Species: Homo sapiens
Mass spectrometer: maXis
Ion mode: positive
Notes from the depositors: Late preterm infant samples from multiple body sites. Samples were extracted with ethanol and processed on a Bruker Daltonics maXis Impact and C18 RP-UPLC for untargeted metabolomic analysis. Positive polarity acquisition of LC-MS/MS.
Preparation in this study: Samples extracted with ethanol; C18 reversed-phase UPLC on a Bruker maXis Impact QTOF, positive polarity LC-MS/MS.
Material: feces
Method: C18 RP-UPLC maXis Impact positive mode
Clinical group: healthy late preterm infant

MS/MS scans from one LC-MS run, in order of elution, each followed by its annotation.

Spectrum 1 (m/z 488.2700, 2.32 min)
(399.0698, 7), (260.1594, 25) = C11H22N3O4+, (251.1230, 9) = C9H19N2O6+, (229.1170, 43), (215.0233, 9), (202.1268, 10), (201.1225, 41) = C9H17N2O3+, (147.0754, 100), (130.0500, 33) = C5H8NO3+, (86.0961, 30) = C5H12N+
Identity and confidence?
C21H38N5O8+; most likely C21H37N5O8 as [M+H]+. No structure assigned. Class: Polypeptides.

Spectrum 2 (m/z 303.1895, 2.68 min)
(301.0713, 3), (247.0839, 4), (233.0669, 3), (197.0122, 3), (149.0097, 5), (145.1041, 11), (144.1015, 100) = C7H14NO2+, (105.0324, 6) = C7H5O+, (98.0952, 13), (88.0385, 5) = C3H6NO2+
Which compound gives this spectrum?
C14H27N2O5+; most likely C14H26N2O5 as [M+H]+. No structure assigned. Class: Carboxylic acids and derivatives.

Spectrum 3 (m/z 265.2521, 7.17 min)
(265.2527, 39) = precursor, (149.1335, 54) = C11H17+, (135.1161, 69) = C10H15+, (121.1011, 71) = C9H13+, (109.1013, 58) = C8H13+, (107.0857, 57) = C8H11+, (95.0857, 100) = C7H11+, (93.0696, 80) = C7H9+, (83.0857, 49) = C6H11+, (81.0706, 86) = C6H9+
Which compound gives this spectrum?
Ion formula C18H33O+; adduct and structure open.

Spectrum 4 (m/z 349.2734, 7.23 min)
(349.2744, 96) = precursor, (335.1903, 11), (331.2627, 12) = C22H35O2+, (293.2119, 58) = C18H29O3+, (180.1468, 13), (179.1435, 100) = C12H19O+, (135.0787, 12), (123.0809, 76) = C8H11O+, (107.0844, 11), (95.0856, 13) = C7H11+
Which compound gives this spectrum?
Ion formula C22H37O3+; adduct and structure open.

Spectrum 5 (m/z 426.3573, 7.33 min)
(426.3569, 100) = precursor, (367.2816, 13), (310.2816, 11), (309.2789, 77) = C20H37O2+, (149.1329, 5) = C11H17+, (144.1015, 20) = C7H14NO2+, (135.1165, 5) = C10H15+, (95.0860, 6) = C7H11+, (86.0309, 6), (85.0287, 92) = C4H5O2+
Annotation?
acylcarnitine; CAR 18:1; C25H47NO4; [M+H]+.

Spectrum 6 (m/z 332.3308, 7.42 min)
(332.3301, 96) = precursor, (241.2721, 10), (240.2681, 100) = C16H34N+, (215.0217, 5), (150.0653, 5), (149.0594, 86), (105.0329, 21), (92.0575, 9), (91.0541, 77) = C7H7+, (89.0607, 8)
Best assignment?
Ion formula C23H42N+; adduct and structure open. Class: Benzene and substituted derivatives.

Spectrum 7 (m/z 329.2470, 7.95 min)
(329.2475, 64) = precursor, (173.1320, 39) = C13H17+, (159.1172, 47) = C12H15+, (149.0597, 100) = C9H9O2+, (147.1162, 41) = C11H15+, (145.1021, 42) = C11H13+, (133.1014, 74) = C10H13+, (131.0850, 53) = C10H11+, (119.0854, 44) = C9H11+, (91.0543, 43) = C7H7+
What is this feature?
Ion formula C22H33O2+; adduct and structure open.

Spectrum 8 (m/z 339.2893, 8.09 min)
(339.2895, 100) = precursor, (135.1169, 39) = C10H15+, (121.1010, 33) = C9H13+, (109.1012, 24) = C8H13+, (107.0854, 24) = C8H11+, (97.1011, 27) = C7H13+, (95.0858, 39) = C7H11+, (93.0697, 24) = C7H9+, (83.0859, 35) = C6H11+, (81.0704, 24) = C6H9+
Identity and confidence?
Ion formula C21H39O3+; adduct and structure open.

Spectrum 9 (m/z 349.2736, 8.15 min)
(349.2744, 100) = precursor, (331.2608, 11), (294.2140, 18), (293.2120, 97) = C18H29O3+, (180.1487, 11), (179.1425, 98) = C12H19O+, (137.0954, 11) = C9H13O+, (135.0784, 8), (123.0802, 98) = C8H11O+, (109.0644, 13) = C7H9O+
Best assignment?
Ion formula C22H37O3+; adduct and structure open.

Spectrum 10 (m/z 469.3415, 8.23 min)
(467.2613, 26), (365.1929, 4), (205.0964, 9) = C11H13N2O2+, (189.0750, 17), (188.0706, 100) = C11H10NO2+, (160.0952, 5), (159.0918, 32) = C10H11N2+, (146.0606, 17) = C9H8NO+, (144.0810, 4) = C10H10N+, (132.0816, 5) = C9H10N+
What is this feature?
C29H45N2O3+; most likely C29H44N2O3 as [M+H]+. No structure assigned. Class: Carboxylic acids and derivatives.

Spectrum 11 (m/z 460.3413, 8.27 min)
(457.3491, 9), (199.0230, 8), (197.0076, 8), (196.0972, 35) = C10H14NO3+, (179.0703, 46) = C10H11O3+, (147.0452, 8) = C9H7O2+, (137.0789, 8), (137.0592, 25) = C8H9O2+, (136.0755, 100) = C8H10NO+, (119.0497, 8) = C8H7O+
Identity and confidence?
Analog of FA 18:1 amide of tyrosine; mass difference +14.0157, +CH2. Likely C28H45NO4, observed as [M+H]+. Treat the relationship as a lead only.

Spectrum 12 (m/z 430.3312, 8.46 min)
(428.3445, 8), (427.3396, 20), (167.0894, 4), (166.0852, 32) = C9H12NO2+, (149.0577, 5), (131.0500, 5) = C9H7O+, (121.0835, 10), (120.0810, 100) = C8H10N+, (97.1020, 3), (95.0851, 3)
Identity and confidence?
C27H44NO3+; most likely C27H43NO3 as [M+H]+. No structure assigned. Class: Carboxylic acids and derivatives.

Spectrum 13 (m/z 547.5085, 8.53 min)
(530.5009, 41), (529.4968, 97) = C36H65O2+, (309.2781, 100) = C20H37O2+, (265.2527, 68) = C18H33O+, (247.2421, 25) = C18H31+, (149.1328, 26) = C11H17+, (135.1169, 46) = C10H15+, (121.1015, 29) = C9H13+, (109.1011, 36) = C8H13+, (95.0858, 35) = C7H11+
What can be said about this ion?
Ion formula C36H67O3+; adduct and structure open.

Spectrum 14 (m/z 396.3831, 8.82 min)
(396.3836, 6) = precursor, (379.3749, 6), (378.3735, 7) = C25H48NO+, (281.3029, 18), (280.3005, 100) = C19H38N+, (203.0244, 3), (157.1015, 3), (141.1294, 7), (133.1013, 4) = C10H13+, (99.0803, 6) = C6H11O+
Identity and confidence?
Ion formula C25H50NO2+; adduct and structure open.

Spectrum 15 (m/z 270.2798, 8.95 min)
(270.2803, 100) = precursor, (252.2682, 13) = C17H34N+, (84.0815, 14) = C5H10N+, (83.0846, 9) = C6H11+, (81.0692, 5) = C6H9+, (70.0656, 12) = C4H8N+, (69.0736, 5)
What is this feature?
C17H36NO+; most likely C17H35NO as [M+H]+. No structure assigned.
Candidates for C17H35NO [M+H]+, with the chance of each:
1-aminoheptadec-3-en-2-ol, CCCCCCCCCCCCCC=CC(O)CN 0.07
N,N-dimethylpentadec-1-en-1-amine oxide, CCCCCCCCCCCCCC=C[N+](C)(C)[O-] 0.06
3-(tetradec-1-enylamino)propan-1-ol, CCCCCCCCCCCCC=CNCCCO 0.03
not listed 0.84

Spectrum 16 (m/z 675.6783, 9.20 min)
(365.1363, 19), (339.3461, 23), (338.3430, 100) = C22H44NO+, (337.1057, 12), (322.3187, 6), (321.3169, 24) = C22H41O+, (303.3056, 13) = C22H39+, (184.0740, 5), (135.1169, 6) = C10H15+, (114.0911, 6) = C6H12NO+
Annotation?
Ion formula C44H87N2O2+; adduct and structure open.

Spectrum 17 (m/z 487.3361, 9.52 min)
(485.3611, 4), (432.2777, 5), (431.2719, 22) = C26H40O3P+, (376.2121, 17), (375.2097, 100) = C22H32O3P+, (320.1493, 9), (319.1463, 40) = C18H24O3P+, (263.0828, 16) = C14H16O3P+
What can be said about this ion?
C30H48O3P+; most likely C30H47O3P as [M+H]+. No structure assigned. Class: Benzene and substituted derivatives.
Candidates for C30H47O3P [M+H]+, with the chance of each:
CCP(=O)(Oc1ccc(C(C)(C)C)cc1C(C)(C)C)Oc1ccc(C(C)(C)C)cc1C(C)(C)C (in silico) 0.08
bis(2,4-ditert-butyl-6-methylphenyl) hydrogen phosphite, Cc1cc(C(C)(C)C)cc(C(C)(C)C)c1OP(O)Oc1c(C)cc(C(C)(C)C)cc1C(C)(C)C 0.06
bis(2,4-ditert-butylphenyl) ethyl phosphite, CCOP(Oc1ccc(C(C)(C)C)cc1C(C)(C)C)Oc1ccc(C(C)(C)C)cc1C(C)(C)C 0.04
bis(2,6-ditert-butyl-4-methylphenyl) hydrogen phosphite, Cc1cc(C(C)(C)C)c(OP(O)Oc2c(C(C)(C)C)cc(C)cc2C(C)(C)C)c(C(C)(C)C)c1 0.04
not listed 0.78
